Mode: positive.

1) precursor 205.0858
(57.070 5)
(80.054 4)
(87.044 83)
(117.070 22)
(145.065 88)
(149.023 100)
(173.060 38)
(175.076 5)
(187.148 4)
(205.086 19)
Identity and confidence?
Ion formula C12H13O3+; adduct and structure open. Elutes at 9.9 min.
Peak assignments: 205.086 C12H13O3+ (precursor); 175.076 C11H11O2+ loss of CH2O; 173.060 C11H9O2+ loss of CH4O; 149.023 C8H5O3+ loss of C4H8; 145.065 C10H9O+ loss of C2H4O2; 117.070 C9H9+ loss of C3H4O3; 87.044 C4H7O2+; 57.070 C4H9+

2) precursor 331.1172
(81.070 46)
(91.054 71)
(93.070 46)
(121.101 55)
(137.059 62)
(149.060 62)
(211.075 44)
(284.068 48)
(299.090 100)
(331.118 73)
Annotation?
Likely formula C18H18O6 ([M+H]+, ion C18H19O6+). Elutes at 9.9 min.
Peak assignments: 331.118 C18H19O6+ (precursor); 299.090 C17H15O5+ loss of CH4O; 284.068 C16H12O5+•; 211.075 C14H11O2+; 149.060 C9H9O2+; 137.059 C8H9O2+; 121.101 C9H13+; 93.070 C7H9+; 91.054 C7H7+; 81.070 C6H9+

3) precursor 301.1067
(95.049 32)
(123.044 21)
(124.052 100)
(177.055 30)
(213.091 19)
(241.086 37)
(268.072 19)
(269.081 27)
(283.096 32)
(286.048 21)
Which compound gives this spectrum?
Likely formula C17H16O5 ([M+H]+, ion C17H17O5+). Elutes at 10.0 min.
Peak assignments: 283.096 C17H15O4+ loss of H2O; 269.081 C16H13O4+ loss of CH4O; 268.072 C16H12O4+•; 241.086 C15H13O3+ loss of C2H4O2; 213.091 C14H13O2+ loss of C3H4O3; 177.055 C10H9O3+; 124.052 C7H8O2+•; 123.044 C7H7O2+; 95.049 C6H7O+
Possible structures for C17H16O5 [M+H]+ (probability): COc1cc(C=C(C=O)Oc2ccccc2OC)ccc1O (0.42); 2,3-bis(4-hydroxy-3-methoxyphenyl)prop-2-enal, COc1cc(C=C(C=O)c2ccc(O)c(OC)c2)ccc1O (0.03); none of these (0.55)

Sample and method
Organisms in the study include: Bacteria, Fungi
MS platform: Q Exactive Plus
Study design: Thirty wood species were naturally inoculated, wetted and held at high humidity to study how wood extractive chemistry relates to microbial growth. Wood shavings and surface swab extracts were profiled by reverse phase LC-MS/MS.
Preparation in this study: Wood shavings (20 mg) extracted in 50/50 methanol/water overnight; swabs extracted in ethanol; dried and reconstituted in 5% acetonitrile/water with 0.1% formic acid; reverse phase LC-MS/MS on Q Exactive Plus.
Material: wood shavings extract
Method: reverse phase LC-MS/MS, Q Exactive Plus
Extract: 50% methanol soak
Project: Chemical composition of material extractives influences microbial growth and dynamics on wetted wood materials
Tags: metabolomics, built environment, wood
MassIVE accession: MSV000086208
